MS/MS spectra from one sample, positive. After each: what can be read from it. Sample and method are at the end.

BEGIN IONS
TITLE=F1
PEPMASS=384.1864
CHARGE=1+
81.0345 137 C5H5O+
85.0285 324 C4H5O2+
87.0085 54 C3H3O3+
97.0286 227 C5H5O2+
99.0812 47 C6H11O+
101.0608 110
105.0182 349 C3H5O4+
109.0290 56 C6H5O2+
120.0820 57
127.0391 498 C6H7O3+
136.0633 155
138.0928 55
145.0508 63
162.0791 55
171.0340 61
181.0877 63
189.0454 49
192.0534 56
215.0225 287
220.1219 137
231.0537 153
233.0367 146
234.0648 63
252.0727 999 C8H14NO8+
253.0793 164
263.0102 55
285.0988 49
303.1070 208 C13H19O8+ (loss of C2H11NO2)
END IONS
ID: Ion formula C15H30NO10+; adduct and structure open. It comes off at 40 s.

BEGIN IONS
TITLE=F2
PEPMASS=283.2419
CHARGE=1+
81.0700 139 C6H9+
83.0865 76 C6H11+
93.0700 88 C7H9+
95.0856 180 C7H11+
97.1012 165 C7H13+
105.0710 75
107.0865 81 C8H11+
109.1012 88 C8H13+
119.0868 51
121.0299 82
121.1012 92 C9H13+
123.1168 184 C9H15+
131.0854 98 C10H11+
133.1027 113
135.1186 85
145.1013 125 C11H13+
147.1167 176 C11H15+
149.1328 102 C11H17+
159.1167 300 C12H15+
161.1349 111
173.1324 177 C13H17+
175.1504 79
187.1483 282 C14H19+ (loss of C7H12)
199.1506 62
201.1640 178 C15H21+ (loss of C6H10)
213.1665 60
253.1132 82
283.2419 999 precursor
END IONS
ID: Ion formula C21H31+; adduct and structure open. It comes off at 198 s.
Chance of each structure for C21H34O2 [M+H-2H2O]+: C=CC1CCC2C3C(O)CC4CC(O)CCC4(C)C3CCC12C: 0.15; C=CC1CCC2C3CCC4CC(O)CCC4(C)C3CC(O)C12C: 0.09; not listed: 0.76

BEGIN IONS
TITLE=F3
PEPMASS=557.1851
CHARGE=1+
104.9798 10
105.0708 19 C8H9+
133.0656 34 C9H9O+
140.0702 15
145.8101 9
158.8372 11
161.0597 156 C10H9O2+
184.0524 66 C12H8O2+•
185.0440 14
185.0592 56
193.0885 46
203.0549 20 C8H11O6+
215.0680 222 C11H12NaO3+
216.0743 19
232.0734 25
265.2773 11
280.0813 13
347.1023 79
379.1441 50 C12H27O13+
394.1293 65
395.1320 80 C17H24NaO9+
397.1519 12
474.5354 13
557.1843 999 precursor
END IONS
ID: Level 3: C23H34O14 | [M+Na]+ | 3-[4-(beta-D-Glucopyranosyloxy)-3,5-dimethoxyphenyl]-2-propen-1-yl beta-D-glucopyranoside or isomer | COc1cc(C=CCOC2OC(CO)C(O)C(O)C2O)cc(OC)c1OC1OC(CO)C(O)C(O)C1O. It comes off at 94 s.

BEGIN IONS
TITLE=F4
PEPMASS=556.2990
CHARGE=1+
81.0343 54 C5H5O+
83.0861 73 C6H11+
85.0285 501 C4H5O2+
97.0294 112 C5H5O2+
99.0451 98 C5H7O2+
103.0390 729 C4H7O3+
109.0296 157
127.0390 999 C6H7O3+
128.0436 42
140.0695 98
145.0496 543 C6H9O4+
163.0602 454 C6H11O5+
177.0572 115 C13H7N+•
187.0628 46
205.0736 52
213.1307 135
289.0954 58
307.1068 138
447.3562 91
END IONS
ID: C24H46NO13+; most likely C24H42O13 as [M+NH4]+. No structure assigned. It comes off at 201 s.

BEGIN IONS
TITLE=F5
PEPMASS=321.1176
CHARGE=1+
81.0337 505 C5H5O+
85.0285 484 C4H5O2+
87.0077 136 C3H3O3+
97.0284 401 C5H5O2+
99.0440 326 C5H7O2+
101.0597 726 C5H9O2+
102.0630 52
105.0182 58 C3H5O4+
109.0284 523 C6H5O2+
111.0441 54 C6H7O2+
127.0389 999 C6H7O3+
128.0422 73
157.0857 43 C8H13O3+
181.0859 76 C10H13O3+
189.0393 42 C7H9O6+
199.0962 93 C10H15O4+
213.0394 82
231.0498 170 C9H11O7+ (loss of C4H10O2)
285.0959 73 C13H17O7+ (loss of 2 H2O)
303.1069 49 C13H19O8+ (loss of H2O)
END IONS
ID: Ion formula C13H21O9+; adduct and structure open. It comes off at 39 s.

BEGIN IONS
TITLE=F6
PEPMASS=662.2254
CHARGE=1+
109.0298 45
127.0404 40
145.0285 115 C9H5O2+
177.0547 999 C10H9O3+
178.0581 106
END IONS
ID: C28H40NO17+; most likely C28H36O17 as [M+NH4]+. No structure assigned. Class: Carboxylic acids and derivatives. It comes off at 171 s.

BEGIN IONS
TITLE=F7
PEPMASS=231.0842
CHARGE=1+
81.0337 199 C5H5O+
84.9605 24
85.0286 294 C4H5O2+
86.0974 28
87.0078 125 C3H3O3+
97.0285 112 C5H5O2+
99.0441 127 C5H7O2+
105.0194 25
109.0285 149 C6H5O2+
111.0450 18 C6H7O2+
111.0814 19 C7H11O+
112.0227 30
127.0390 183 C6H7O3+
128.0438 20
132.1034 20
140.0182 44
145.0520 21
158.0290 29
168.0657 33
168.9827 21
173.0812 19 C8H13O4+ (loss of H3NaO2)
177.0090 21
186.0221 195
186.9913 107
191.0410 23
205.0020 44
213.0427 26
231.0840 999 precursor
END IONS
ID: Ion formula C8H16NaO6+; adduct and structure open. It comes off at 34 s.

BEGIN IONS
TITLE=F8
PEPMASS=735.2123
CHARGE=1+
185.0420 123 C6H10NaO5+
218.0424 85
379.0998 333 C16H20NaO9+
380.0957 999 C14H20O12+•
381.0991 75
END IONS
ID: Ion formula C32H40NaO18+; adduct and structure open. It comes off at 115 s.
Chance of each structure for C16H20O9 [2M+Na]+: Feruloyl Hexoside, COc1cc(C=CC(=O)OC2OC(CO)C(O)C(O)C2O)ccc1O: 0.25; COc1cc(C=CC(=O)O)ccc1OC1OC(CO)C(O)C(O)C1O: 0.06; COc1ccc(C=CC(=O)O)c(OC2OC(CO)C(O)C(O)C2O)c1: 0.05; not listed: 0.64

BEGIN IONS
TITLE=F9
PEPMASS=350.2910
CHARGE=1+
79.0549 27 C6H7+
81.0702 101 C6H9+
93.0706 41 C7H9+
95.0855 129 C7H11+
107.0861 48 C8H11+
109.1024 61
121.1020 25 C9H13+
135.1181 52
147.1186 26
149.1340 25
153.1283 28 C10H17O+
159.0937 68
162.0571 75
171.1399 30
207.0682 85
260.2399 47
266.2508 30
278.2472 174 C18H32NO+ (loss of H8O4)
279.2554 49
296.2578 265 C18H34NO2+ (loss of 3 H2O)
297.2655 54
314.2681 236 C18H36NO3+ (loss of 2 H2O)
315.2771 62
332.2426 31
332.2793 543 C18H38NO4+ (loss of H2O)
333.2885 115
335.1436 58
350.2903 999 precursor
END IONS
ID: C18H40NO5+; most likely C18H39NO5 as [M+H]+. No structure assigned. It comes off at 161 s.

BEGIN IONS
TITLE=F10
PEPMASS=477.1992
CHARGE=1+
75.0446 42 C3H7O2+
81.0707 117 C6H9+
89.0603 40
91.0548 28 C7H7+
93.0555 135 C3H9O3+
95.0862 39 C7H11+
99.0812 61 C6H11O+
117.0919 100 C6H13O2+
121.0284 25 C7H5O2+
121.1025 32
127.0400 56 C7H6NNa+•
132.0445 235 C8H6NO+
133.0660 63
135.1031 134
147.0459 38
147.1184 25
150.0566 57
177.0546 25 C10H9O3+
219.0215 38
225.1051 30
269.0966 29
269.1935 47
281.1764 53
363.1407 33
396.8710 32
435.1671 51 C23H26NNaO6+•
447.3556 34
477.1990 999 precursor
END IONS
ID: C25H30N2NaO6+; most likely C25H30N2O6 as [M+Na]+. No structure assigned. Class: Cinnamic acids and derivatives. Another ion of the same compound would help confirm this. It comes off at 203 s.

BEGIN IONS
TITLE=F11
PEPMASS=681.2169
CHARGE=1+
109.0295 106
127.0404 171
145.0508 49
161.0962 453 C11H13O+
176.0462 47
177.0541 251 C10H9O3+
205.0475 422 C9H10NaO4+
207.0667 99
219.0680 145
225.0551 92 C14H9O3+
230.0580 164 C13H10O4+•
231.0659 166 C13H11O4+
241.0498 93 C14H9O4+
248.0694 45
256.0706 433 C13H13NaO4+•
257.0784 99 C13H14NaO4+
285.0776 113
303.0872 48 C16H15O6+
357.0863 51
409.1355 115 C16H25O12+
439.1432 97
441.1250 109 C16H25O14+
456.1391 888 C22H25NaO9+•
457.1439 276
663.2053 999 C33H36NaO13+ (loss of H2O)
664.2083 486
665.2198 53
681.2150 684 precursor
END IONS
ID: C33H38NaO14+; most likely C33H38O14 as [M+Na]+. No structure assigned. It comes off at 198 s.

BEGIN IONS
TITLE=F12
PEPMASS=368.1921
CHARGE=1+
81.0337 90 C5H5O+
85.0285 184 C4H5O2+
97.0284 98 C5H5O2+
99.0453 50
101.0235 213 C4H5O3+
105.0195 79
109.0285 177 C6H5O2+
119.0340 999 C4H7O4+
124.0870 105
127.0390 322 C6H7O3+
145.0516 69
147.0457 63
173.0466 47
175.0391 282 C10H7O3+
207.0653 464
208.0715 61
245.0692 64
END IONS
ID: C15H30NO9+; most likely C15H26O9 as [M+NH4]+. No structure assigned. It comes off at 180 s.

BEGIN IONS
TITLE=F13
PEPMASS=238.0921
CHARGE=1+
87.0442 999 C4H7O2+
88.0483 42
89.0606 56 C4H9O2+
95.0866 40
103.0754 162 C5H11O2+
105.0547 425 C4H9O3+
120.0808 210
140.0483 50
161.0447 180 C6H9O5+ (loss of C2H7NO2)
189.0424 45
207.0505 168 C7H11O7+ (loss of CH5N)
221.0689 152
END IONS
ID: Best ion formula, uncertain: C8H16NO7+. It comes off at 84 s.

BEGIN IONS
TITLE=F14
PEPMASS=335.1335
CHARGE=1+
85.0286 455 C4H5O2+
85.0649 809 C5H9O+
86.0687 67
97.0284 299 C5H5O2+
99.0086 77 C4H3O3+
101.0245 102
103.0399 66 C4H7O3+
103.0756 149 C5H11O2+
113.0235 254 C5H5O3+
131.0338 158 C5H7O4+
139.0753 153 C8H11O2+
141.0184 198 C6H5O4+
144.0672 40
146.0603 233
147.0453 63
159.0309 88
159.0673 41
159.1017 999 C8H15O3+
160.1070 106
161.0939 42
201.1117 157 C10H17O4+
215.0585 85
END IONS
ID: Ion formula C14H23O9+; adduct and structure open. It comes off at 102 s.

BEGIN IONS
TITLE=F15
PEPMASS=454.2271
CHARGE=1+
85.0294 55 C4H5O2+
85.0649 171 C5H9O+
103.0399 42 C4H7O3+
103.0764 79
127.0404 53
131.0703 149 C6H11O3+
159.1017 999 C8H15O3+
160.1051 83
243.1588 289 C13H23O4+
413.2747 47
END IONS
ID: C19H36NO11+; most likely C19H32O11 as [M+NH4]+. No structure assigned. It comes off at 217 s.

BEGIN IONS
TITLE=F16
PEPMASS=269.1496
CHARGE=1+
179.0233 49
181.0496 999 C9H9O4+ (loss of C4H12N2)
182.0529 112
252.1228 198 C13H18NO4+ (loss of NH3)
253.1259 50
269.1494 202 precursor
END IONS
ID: C13H21N2O4+; most likely C13H20N2O4 as [M+H]+. No structure assigned. It comes off at 55 s.
Chance of each structure for C13H20N2O4 [M+H]+: COc1cc(C(=O)NCCCCN)cc(OC)c1O (in silico): 0.21; not listed: 0.79

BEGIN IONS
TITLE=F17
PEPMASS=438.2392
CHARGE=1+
119.0492 44 C8H7O+
147.0441 928 C9H7O2+
148.0473 101
203.1178 49 C12H15N2O+
204.1020 999 C12H14NO2+
205.1052 150
218.1177 158 C13H16NO2+
221.1294 61 C12H17N2O2+
274.1908 56 C16H24N3O+
275.1741 135
292.2015 470 C16H26N3O2+
293.2047 96
421.2124 197 C25H29N2O4+ (loss of NH3)
422.2150 58
438.2388 661 precursor
END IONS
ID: Ion formula C25H32N3O4+; adduct and structure open. It comes off at 156 s.

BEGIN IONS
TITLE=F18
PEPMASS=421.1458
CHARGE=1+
152.0341 46 C7H6NO3+
166.0499 55 C8H8NO3+
170.0448 73 C7H8NO4+
196.0603 104 C9H10NO4+
209.0320 97
224.0555 999 C10H10NO5+
225.0588 131
242.0659 205 C10H12NO6+
END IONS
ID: C16H25N2O11+; most likely C16H21NO11 as [M+NH4]+. No structure assigned. It comes off at 106 s.
Chance of each structure for C16H21NO11 [M+NH4]+: COc1ccc2c(c1OC)OC(OC1OC(CO)C(O)C(O)C1O)C(=O)N2O: 0.30; not listed: 0.70

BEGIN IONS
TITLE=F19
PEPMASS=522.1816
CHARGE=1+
81.0336 137 C5H5O+
85.0285 701 C4H5O2+
87.0077 117 C3H3O3+
97.0284 601 C5H5O2+
99.0441 159 C5H7O2+
105.0182 379 C3H5O4+
109.0284 439 C6H5O2+
127.0389 999 C6H7O3+
128.0424 72
129.0197 45
141.0200 41
145.0495 482 C6H9O4+
147.0306 61
159.0289 206 C6H7O5+
166.0503 56 C8H8NO3+
178.0498 140 C9H8NO3+
179.0536 72
189.0393 66 C7H9O6+
194.0477 42
203.0734 45
213.0394 87 C9H9O6+
231.0499 238 C9H11O7+
357.0822 69 C15H17O10+
375.0980 46
447.3463 70
END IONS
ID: C21H32NO14+; most likely C21H28O14 as [M+NH4]+. No structure assigned. It comes off at 116 s.

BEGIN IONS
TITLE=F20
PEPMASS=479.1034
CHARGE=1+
81.0337 309 C5H5O+
85.0285 362 C4H5O2+
87.0077 71 C3H3O3+
97.0284 78 C5H5O2+
99.0440 143 C5H7O2+
105.0182 54 C3H5O4+
109.0285 473 C6H5O2+
127.0390 999 C6H7O3+
128.0423 72
137.0599 53 C8H9O2+
145.0497 52 C6H9O4+
151.0388 40 C8H7O3+
167.0703 49 C9H11O3+
168.0677 80
169.0496 64 C8H9O4+
187.0606 50 C8H11O5+
189.0396 89 C7H9O6+
213.0394 88 C9H9O6+
231.0501 86 C9H11O7+
273.0598 54 C11H13O8+
447.3455 53
461.0923 56 C18H21O14+ (loss of H2O)
END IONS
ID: Best ion formula, uncertain: C18H23O15+. It comes off at 132 s.

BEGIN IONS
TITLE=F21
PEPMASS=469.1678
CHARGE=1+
85.0287 10 C4H5O2+
97.0294 7 C5H5O2+
105.0700 19 C8H9+
110.0612 8
111.0441 15 C6H7O2+
121.0297 6
123.0454 7
127.0404 7
138.0552 28
139.0405 7
153.0547 17 C8H9O3+
157.0495 27 C7H9O4+
158.9740 12
166.0499 58
167.0555 10
171.0653 115 C8H11O4+
172.0708 6
189.0390 7 C7H9O6+
212.0430 7
234.9895 15
239.9987 6
249.9834 6
291.9888 13
307.0826 13
307.1194 20
307.1556 10 C17H23O5+
310.0050 6
469.1680 999 precursor
END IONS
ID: C20H30NaO11+; most likely C20H30O11 as [M+Na]+. No structure assigned. Class: Organooxygen compounds. Another ion of the same compound would help confirm this. It comes off at 124 s.

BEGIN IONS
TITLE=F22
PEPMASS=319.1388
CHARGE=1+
81.0337 511 C5H5O+
85.0285 353 C4H5O2+
87.0077 137 C3H3O3+
97.0285 65 C5H5O2+
99.0441 233 C5H7O2+
105.0182 47 C3H5O4+
109.0285 593 C6H5O2+
110.0318 48
127.0390 999 C6H7O3+
128.0423 86
231.0498 70 C9H11O7+ (loss of C5H12O)
END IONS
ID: Ion formula C14H23O8+; adduct and structure open. It comes off at 149 s.

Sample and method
Organism: Zea mays with Bacillus subtilis
MS platform: Q-Exactive
Preparation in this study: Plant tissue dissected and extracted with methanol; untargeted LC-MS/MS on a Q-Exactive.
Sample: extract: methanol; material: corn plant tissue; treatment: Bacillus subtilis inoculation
Study: Corn-Bacillus Interaction V
